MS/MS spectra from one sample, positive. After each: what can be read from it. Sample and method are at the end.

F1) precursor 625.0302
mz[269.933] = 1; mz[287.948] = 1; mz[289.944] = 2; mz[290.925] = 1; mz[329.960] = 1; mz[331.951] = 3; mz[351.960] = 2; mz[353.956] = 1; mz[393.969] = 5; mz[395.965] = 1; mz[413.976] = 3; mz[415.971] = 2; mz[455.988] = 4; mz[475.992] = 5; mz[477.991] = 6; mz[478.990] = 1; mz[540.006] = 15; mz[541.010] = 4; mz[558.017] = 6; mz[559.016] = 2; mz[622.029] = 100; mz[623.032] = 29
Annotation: Not annotated. Elutes at 1.2 min.

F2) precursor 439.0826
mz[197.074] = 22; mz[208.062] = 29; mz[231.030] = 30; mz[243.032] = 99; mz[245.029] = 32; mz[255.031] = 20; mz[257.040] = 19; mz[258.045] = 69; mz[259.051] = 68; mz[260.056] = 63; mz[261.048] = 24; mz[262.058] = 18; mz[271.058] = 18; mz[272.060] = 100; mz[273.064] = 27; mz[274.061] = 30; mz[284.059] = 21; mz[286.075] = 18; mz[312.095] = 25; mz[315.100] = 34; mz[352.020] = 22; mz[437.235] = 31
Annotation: No annotation. Elutes at 3.0 min.

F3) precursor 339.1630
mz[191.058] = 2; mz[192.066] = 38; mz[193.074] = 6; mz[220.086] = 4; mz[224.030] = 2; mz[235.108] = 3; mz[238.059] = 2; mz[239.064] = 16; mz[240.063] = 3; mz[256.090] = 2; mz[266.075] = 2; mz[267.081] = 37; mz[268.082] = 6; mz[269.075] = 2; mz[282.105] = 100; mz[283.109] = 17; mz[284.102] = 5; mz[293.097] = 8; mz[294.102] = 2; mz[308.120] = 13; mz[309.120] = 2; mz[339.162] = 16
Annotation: Ion C19H23N4S+, likely [M+H]+ of C19H22N4S; structure open. Estimated probability 0.95. Elutes at 3.4 min.
Candidates for C19H22N4S [M+H]+, with the chance of each: CSc1ccc2c(c1)N=C(N1CCN(C)CC1)c1ccccc1N2: 20% | CSc1ccc2c(c1)C(N1CCN(C)CC1)=Nc1ccccc1N2 (in silico): 12% | not listed: 68%
Peak assignments: 193.074 C13H9N2+ | 239.064 C14H11N2S+ | 282.105 C16H16N3S+ (loss of C3H7N) | 308.120 C18H18N3S+ (loss of CH5N) | 339.162 C19H23N4S+ precursor

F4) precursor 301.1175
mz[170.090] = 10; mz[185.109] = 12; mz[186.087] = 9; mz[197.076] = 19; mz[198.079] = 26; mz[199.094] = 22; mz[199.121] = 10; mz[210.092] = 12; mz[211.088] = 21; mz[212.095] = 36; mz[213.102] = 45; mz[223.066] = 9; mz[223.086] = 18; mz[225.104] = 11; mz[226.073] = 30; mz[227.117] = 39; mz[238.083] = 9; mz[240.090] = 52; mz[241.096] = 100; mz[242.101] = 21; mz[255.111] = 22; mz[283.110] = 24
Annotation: Ion C16H17N2O4+, likely [M+H]+ of C16H16N2O4; structure open. Estimated probability 0.73. Elutes at 3.9 min.
Peak assignments: 185.109 C12H13N2+ | 199.121 C13H15N2+ | 210.092 C14H12NO+ (loss of C2H5NO3) | 211.088 C13H11N2O+ (loss of C3H6O3) | 213.102 C13H13N2O+ (loss of C3H4O3) | 223.086 C14H11N2O+ (loss of C2H6O3) | 225.104 C14H13N2O+ (loss of C2H4O3) | 227.117 C14H15N2O+ (loss of C2H2O3) | 241.096 C14H13N2O2+ (loss of C2H4O2) | 255.111 C15H15N2O2+ (loss of CH2O2) | 283.110 C16H15N2O3+ (loss of H2O)

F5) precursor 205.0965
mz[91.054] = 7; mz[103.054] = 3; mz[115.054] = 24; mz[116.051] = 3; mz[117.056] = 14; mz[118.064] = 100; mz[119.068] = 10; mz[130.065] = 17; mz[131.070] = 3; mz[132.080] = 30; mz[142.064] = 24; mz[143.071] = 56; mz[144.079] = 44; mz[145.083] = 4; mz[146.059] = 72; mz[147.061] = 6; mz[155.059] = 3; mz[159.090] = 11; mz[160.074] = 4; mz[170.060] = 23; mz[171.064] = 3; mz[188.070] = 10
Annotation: Tryptophan, C11H12N2O2, [M+H]+, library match (level 2). SMILES c1ccc2c(CC(N)C(=O)O)c[nH]c2c1. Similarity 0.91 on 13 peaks. Elutes at 0.9 min.
Peak assignments: 91.054 C7H7+ | 115.054 C9H7+ (loss of C2H6N2O2) | 118.064 C8H8N+ (loss of C3H5NO2) | 130.065 C9H8N+ indolylmethyl (quinolinium) | 132.080 C9H10N+ (loss of C2H3NO2) | 142.064 C10H8N+ (loss of CH5NO2) | 144.079 C10H10N+ (loss of CH3NO2) | 146.059 C9H8NO+ (loss of C2H5NO) | 159.090 C10H11N2+ tryptophan immonium | 170.060 C11H8NO+ (loss of H2O + NH3) | 188.070 C11H10NO2+ (loss of NH3)

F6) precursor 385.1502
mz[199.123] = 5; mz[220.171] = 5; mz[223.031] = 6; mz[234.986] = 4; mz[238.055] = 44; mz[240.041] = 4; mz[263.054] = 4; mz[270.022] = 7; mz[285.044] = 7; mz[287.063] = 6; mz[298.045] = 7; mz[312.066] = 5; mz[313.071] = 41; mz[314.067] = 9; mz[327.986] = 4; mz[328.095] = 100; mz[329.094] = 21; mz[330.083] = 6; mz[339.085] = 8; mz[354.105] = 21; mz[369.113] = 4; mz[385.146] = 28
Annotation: Ion C20H25N4S2+, likely [M+H]+ of C20H24N4S2; structure open. Estimated probability 0.93. Elutes at 4.2 min.
Peak assignments: 199.123 C13H15N2+ | 223.031 C13H7N2S+ | 287.063 C15H15N2S2+ (loss of C5H10N2) | 298.045 C15H12N3S2+ (loss of C5H13N) | 328.095 C17H18N3S2+ (loss of C3H7N) | 354.105 C19H20N3S2+ (loss of CH5N) | 385.146 C20H25N4S2+ precursor

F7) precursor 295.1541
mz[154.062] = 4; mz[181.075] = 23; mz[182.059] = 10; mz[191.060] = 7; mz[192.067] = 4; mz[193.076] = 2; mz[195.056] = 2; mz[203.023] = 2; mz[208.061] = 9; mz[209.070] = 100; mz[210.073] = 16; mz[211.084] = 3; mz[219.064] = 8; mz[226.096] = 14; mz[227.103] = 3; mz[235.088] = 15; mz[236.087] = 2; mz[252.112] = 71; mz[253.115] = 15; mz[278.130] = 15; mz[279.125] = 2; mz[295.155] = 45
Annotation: Ion C17H19N4O+, likely [M+H]+ of C17H18N4O; structure open. Estimated probability 0.94. Elutes at 0.8 min.
Candidates for C17H18N4O [M+H]+, with the chance of each: 6-piperazin-1-yl-11H-benzo[b][1,4]benzodiazepin-3-ol, Oc1ccc2c(c1)N=C(N1CCNCC1)c1ccccc1N2: 18% | O=C1CC=CC2=C1C(N1CCNCC1)=Nc1ccccc1N2: 6% | 6-piperazin-1-yl-11H-benzo[b][1,4]benzodiazepin-2-ol, Oc1ccc2c(c1)Nc1ccccc1C(N1CCNCC1)=N2 (in silico): 5% | not listed: 71%
Peak assignments: 181.075 C12H9N2+ | 182.059 C12H8NO+ | 191.060 C13H7N2+ | 209.070 C13H9N2O+ (loss of C4H10N2) | 226.096 C13H12N3O+ (loss of C4H7N) | 235.088 C15H11N2O+ (loss of C2H8N2) | 252.112 C15H14N3O+ (loss of C2H5N) | 278.130 C17H16N3O+ (loss of NH3) | 295.155 C17H19N4O+ precursor

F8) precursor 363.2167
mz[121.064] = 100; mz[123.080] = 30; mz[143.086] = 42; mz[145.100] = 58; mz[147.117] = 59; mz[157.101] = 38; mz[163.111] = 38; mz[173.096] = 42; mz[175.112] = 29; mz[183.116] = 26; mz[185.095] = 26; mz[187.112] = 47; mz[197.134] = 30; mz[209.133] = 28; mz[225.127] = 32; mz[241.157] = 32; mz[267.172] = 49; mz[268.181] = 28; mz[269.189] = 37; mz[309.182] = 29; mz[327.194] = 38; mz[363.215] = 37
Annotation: [M+H]+ of C21H30O5. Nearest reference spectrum Hydrocortisone, C12=CC(=O)CCC1(C)C1C(O)CC3(C)C(CCC3(O)C(=O)CO)C1CC2; the fit is partial, so an isomer is as likely. Elutes at 4.1 min.
Peak assignments: 121.064 C8H9O+ | 123.080 C8H11O+ | 143.086 C11H11+ | 145.100 C11H13+ | 147.117 C11H15+ | 157.101 C12H13+ | 163.111 C11H15O+ | 173.096 C12H13O+ | 175.112 C12H15O+ | 183.116 C14H15+ | 185.095 C13H13O+ | 187.112 C13H15O+ | 197.134 C15H17+ | 241.157 C17H21O+ | 267.172 C19H23O+ (loss of C2H8O4) | 269.189 C19H25O+ (loss of C2H6O4) | 309.182 C21H25O2+ (loss of 3 H2O) | 363.215 C21H31O5+ precursor

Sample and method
Organism: Homo sapiens
Mass spectrometer: maXis
Material: plasma
Data set: S aureus infection biomarkers
